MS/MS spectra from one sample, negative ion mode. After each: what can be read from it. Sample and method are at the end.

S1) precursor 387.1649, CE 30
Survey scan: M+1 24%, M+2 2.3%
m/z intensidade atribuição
59.0123 50 C2H3O2-
71.0124 12 C3H3O2-
89.0229 5 C3H5O3-
101.0228 10 C4H5O3-
113.0228 3 C5H5O3-
119.0335 4 C4H7O4-
126.1499 2
163.1132 3
168.0802 2
207.1012 19 C12H15O3-
215.1697 2
238.1387 2
303.2869 3
387.1647 100 C18H27O9- (precursor)
Annotation: Likely formula C18H28O9 ([M-H]-, ion C18H27O9-). tR 345 s.
Candidates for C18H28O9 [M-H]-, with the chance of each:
- 12:4+3O fatty acyl hexoside, O=C(O)CC1CCC(=O)C1CC=CCCOC1OC(CO)C(O)C(O)C1O: 30%
- CC=CC(CC1C(=O)CCC1CC(=O)O)OC1OC(CO)C(O)C(O)C1O: 7%
- beta-Glucopyranosyl-11-hydroxyjasmonic acid, CC(C=CCC1C(=O)CCC1CC(=O)O)OC1OC(CO)C(O)C(O)C1O: 5%
- O=C(O)CC1CCC(=O)C1CC=CCCOC1C(CO)OC(O)C(O)C1O: 4%
- CCC=CCC1C(=O)CC(OC2OC(CO)C(O)C(O)C2O)C1CC(=O)O: 4%
- something else: 50%

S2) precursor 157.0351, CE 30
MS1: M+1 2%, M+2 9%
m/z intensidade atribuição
71.0235 10 C2H3N2O- loss of C2H2N2O2
89.0230 11
97.0027 100 C3HN2O2- loss of CH4N2O
99.0069 4
114.0292 80 C3H4N3O2- loss of HNCO
157.0358 8 C4H5N4O3- (precursor)
Annotation: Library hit: Allantoin; C4H6N4O3; [M-H]-; NC(=O)NC1NC(=O)NC1=O. Ambiguous: allantonin (NC(=O)Nc1[nH]c(=O)[nH]c1O) fits too. tR 347 s.

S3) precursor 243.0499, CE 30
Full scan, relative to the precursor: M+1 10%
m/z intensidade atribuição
75.0071 50 C2H3O3-
167.0334 100 C8H7O4- loss of C2H4O3
Annotation: Composition C10H11O7-; not identified further. tR 347 s.

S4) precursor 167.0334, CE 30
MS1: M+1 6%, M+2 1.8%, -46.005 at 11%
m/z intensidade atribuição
59.9144 1
71.0122 6 C3H3O2- loss of C5H4O2
99.0073 8 C4H3O3- loss of C4H4O
109.0276 5 C6H5O2- loss of C2H2O2
110.8557 1
111.0071 22 C5H3O3- loss of C3H4O
121.0283 1 C7H5O2- loss of CH2O2
123.0071 28
137.0228 5 C7H5O3- loss of CH2O
149.0228 6 C8H5O3- loss of H2O
167.0335 100 C8H7O4- (precursor)
Annotation: Composition C8H7O4-; not identified further. tR 349 s.

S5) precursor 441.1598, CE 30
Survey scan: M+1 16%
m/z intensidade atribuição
59.0123 85 C2H3O2-
71.0123 92 C3H3O2-
89.0229 92 C3H5O3-
101.0228 29 C4H5O3-
101.0591 46 C5H9O2-
113.0229 16 C5H5O3-
125.0229 37 C6H5O3-
130.0861 15
131.0331 45 C5H7O4-
149.0444 47 C5H9O5-
191.0543 14 C7H11O6-
250.0203 8
293.0863 100 C11H17O9-
311.6935 8
Annotation: Likely formula C16H28O11 ([M+HCOO]-, ion C17H29O13-). Class: Fatty Acyls. tR 354 s.
Candidates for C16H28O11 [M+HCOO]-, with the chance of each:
- CCC(C)C(=O)OC1OC(COC2OCC(O)C(O)C2O)C(O)C(O)C1O: 21%
- CC(C)CC(=O)OC1OC(COC2OCC(O)C(O)C2O)C(O)C(O)C1O (in silico): 12%
- something else: 67%

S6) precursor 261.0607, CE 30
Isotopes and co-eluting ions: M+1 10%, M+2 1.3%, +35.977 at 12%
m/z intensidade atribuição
57.0330 19 C3H5O-
71.0126 5 C3H3O2-
85.0281 17 C4H5O2-
87.0072 12 C3H3O3-
99.0073 15 C4H3O3-
109.0285 4 C6H5O2-
111.0070 6 C5H3O3-
113.0228 61 C5H5O3-
125.0233 3
141.0186 16 C6H5O4-
153.0180 18 C7H5O4-
171.0284 100 C7H7O5- loss of C3H6O3
183.0292 6 C8H7O5- loss of C2H6O3
201.0381 4 C8H9O6- loss of C2H4O2
Annotation: Likely formula C10H14O8 ([M-H]-, ion C10H13O8-). tR 355 s.

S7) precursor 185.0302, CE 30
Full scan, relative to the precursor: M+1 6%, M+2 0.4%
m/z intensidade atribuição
69.0078 5 C2HN2O-
71.0234 10 C2H3N2O-
97.0027 100 C3HN2O2- loss of C2H4N2O2
99.0184 22 C3H3N2O2- loss of C2H2N2O2
114.0293 50 C3H4N3O2- loss of C2HNO2
140.0086 31 C4H2N3O3- loss of CH3NO
142.0242 69 C4H4N3O3- loss of HNCO
Annotation: Tentative composition C5H5N4O4-. tR 358 s.

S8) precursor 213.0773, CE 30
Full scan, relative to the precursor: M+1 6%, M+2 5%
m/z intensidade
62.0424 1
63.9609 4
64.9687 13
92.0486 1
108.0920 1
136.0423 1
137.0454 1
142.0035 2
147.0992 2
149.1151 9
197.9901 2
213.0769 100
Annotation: Unassigned. tR 360 s.

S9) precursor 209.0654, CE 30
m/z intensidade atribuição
99.0074 4
112.9863 20 C4HO4- loss of C3H12O3
142.9969 100 C5H3O5- loss of C2H10O2
173.0075 20
Annotation: Composition C7H13O7-; not identified further. tR 361 s.

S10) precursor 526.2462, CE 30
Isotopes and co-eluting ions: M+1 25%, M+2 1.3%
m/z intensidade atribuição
74.0232 19 C2H4NO2-
96.9587 14 HO4S-
199.9206 5
446.2894 76 C26H40NO5- loss of SO3
526.2452 100 C26H40NO8S- (precursor)
Annotation: Likely formula C26H41NO8S ([M-H]-, ion C26H40NO8S-). tR 362 s.
Candidates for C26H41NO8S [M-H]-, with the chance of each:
- CC(CCC(=O)NCC(=O)O)C1CCC2C3C(=O)CC4CC(OS(=O)(=O)O)CCC4(C)C3CCC12C (in silico): 11%
- something else: 89%

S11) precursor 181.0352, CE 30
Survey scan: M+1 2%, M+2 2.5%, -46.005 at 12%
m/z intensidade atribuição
59.0123 2 C2H3O2-
71.0123 1
83.0234 4 C3H3N2O- loss of C3H2N2O2
101.0226 1
138.0292 38 C5H4N3O2- loss of HNCO
181.0352 100 C6H5N4O3- (precursor)
Annotation: Composition C6H5N4O3-; not identified further. tR 365 s.

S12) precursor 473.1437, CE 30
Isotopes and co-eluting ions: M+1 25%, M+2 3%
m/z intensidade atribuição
51.9270 3
59.0124 21 C2H3O2-
71.0120 7 C3H3O2-
72.9915 3
75.0070 7 C2H3O3-
85.0279 41 C4H5O2-
89.0226 5 C3H5O3-
95.0120 14 C5H3O2-
99.0072 15 C4H3O3-
103.0019 4
113.0227 97 C5H5O3-
115.0023 4
117.0175 6 C4H5O4-
175.0234 36 C6H7O6-
189.0545 6 C11H9O3-
253.1222 7 C17H17O2-
297.1117 100 C18H17O4-
419.0963 3
473.1431 47 C24H25O10- (precursor)
Annotation: Composition C24H25O10-; not identified further. tR 365 s.

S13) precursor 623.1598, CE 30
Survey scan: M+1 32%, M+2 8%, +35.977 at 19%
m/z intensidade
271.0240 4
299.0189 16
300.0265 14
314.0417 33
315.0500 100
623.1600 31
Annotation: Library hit: isorhamnetin-3-O-rutinoside; C28H32O16; [M-H]-; COc1cc(-c2oc3cc(O)cc(O)c3c(=O)c2OC2OC(COC3OC(C)C(O)C(O)C3O)C(O)C(O)C2O)ccc1O. The isomer COc1cc(-c2oc3cc(O)cc(O)c3c(=O)c2OCC2OC(OC3OC(C)C(O)C(O)C3O)C(O)C(O)C2O)ccc1O fits about as well. tR 371 s.

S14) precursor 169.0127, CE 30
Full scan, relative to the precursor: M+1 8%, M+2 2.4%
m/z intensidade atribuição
67.0168 7 C4H3O-
69.0331 32 C4H5O- loss of C3O4
83.0122 100 C4H3O2- loss of C3H2O3
85.0281 22 C4H5O2- loss of C3O3
95.0121 15 C5H3O2- loss of C2H2O3
97.0276 8 C5H5O2- loss of C2O3
111.0073 61 C5H3O3- loss of C2H2O2
113.0221 8 C5H5O3- loss of C2O2
125.9946 6
139.0029 6
141.0176 14 C6H5O4- loss of CO
169.0126 28 C7H5O5- (precursor)
Annotation: Composition C7H5O5-; not identified further. tR 373 s.

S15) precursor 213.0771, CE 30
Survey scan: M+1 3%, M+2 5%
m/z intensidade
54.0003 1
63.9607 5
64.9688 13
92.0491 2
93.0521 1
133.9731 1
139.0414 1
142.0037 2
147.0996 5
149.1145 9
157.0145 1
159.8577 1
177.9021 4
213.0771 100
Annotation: Not annotated. tR 378 s.

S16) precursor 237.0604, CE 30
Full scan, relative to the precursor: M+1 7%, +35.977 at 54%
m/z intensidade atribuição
69.0330 100 C4H5O-
71.0120 6 C3H3O2-
75.0071 24 C2H3O3-
97.0278 83 C5H5O2-
99.0068 31 C4H3O3-
141.0177 71 C6H5O4- loss of C2H8O4
237.0598 33 C8H13O8- (precursor)
Annotation: Likely formula C8H14O8 ([M-H]-, ion C8H13O8-). tR 379 s.
Candidates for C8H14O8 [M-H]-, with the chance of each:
- O=C1OC(C(O)C(O)C(O)CO)C(O)C1O: 8%
- O=C(O)C(=O)CC(O)C(O)C(O)C(O)CO: 5%
- 1,2,3,6,7,8-hexahydroxyoctane-4,5-dione, O=C(C(=O)C(O)C(O)CO)C(O)C(O)CO: 5%
- O=C(O)CC(C(=O)O)C(O)C(O)C(O)CO (in silico): 4%
- something else: 78%

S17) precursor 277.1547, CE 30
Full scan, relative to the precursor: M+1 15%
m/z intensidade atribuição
91.0535 7 C7H7-
129.1017 83 C6H13N2O-
147.0434 25 C9H7O2-
164.0704 19 C9H10NO2-
169.0130 3
233.1639 8 C14H21N2O- loss of CO2
277.1548 100 C15H21N2O3- (precursor)
Annotation: Composition C15H21N2O3-; not identified further. Class: Carboxylic acids and derivatives. tR 380 s.

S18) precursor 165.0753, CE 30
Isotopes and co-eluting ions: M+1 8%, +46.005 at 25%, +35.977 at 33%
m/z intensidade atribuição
55.0364 6
57.0330 21 C3H5O-
59.0123 32 C2H3O2-
61.9957 5
69.0330 12 C4H5O- loss of C2H8O4
73.0278 39 C3H5O2- loss of C3H8O3
75.0075 8 C2H3O3- loss of C4H10O2
81.0331 30 C5H5O- loss of CH8O4
85.0279 23 C4H5O2- loss of C2H8O3
87.0435 100 C4H7O2- loss of C2H6O3
90.0239 6
99.0434 13 C5H7O2- loss of CH6O3
117.0542 34 C5H9O3- loss of CH4O2
121.0278 60
147.0650 25 C6H11O4- loss of H2O
165.0759 39 C6H13O5- (precursor)
Annotation: Likely formula C6H14O5 ([M-H]-, ion C6H13O5-). tR 381 s.
Candidates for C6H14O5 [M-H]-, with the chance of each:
- 2,3-bis(hydroxymethyl)butane-1,2,4-triol, OCC(CO)C(O)(CO)CO: 7%
- 2-(hydroxymethyl)pentane-1,2,4,5-tetrol, OCC(O)CC(O)(CO)CO: 3%
- something else: 90%

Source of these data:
Source: Homo sapiens
Instrument: Thermo Q Exactive Plus Orbitrap
Method: HILIC, negative mode
Time: time point 5
Material: jejunum lumen supernatant
Sample: factor: Time point 5
Dataset: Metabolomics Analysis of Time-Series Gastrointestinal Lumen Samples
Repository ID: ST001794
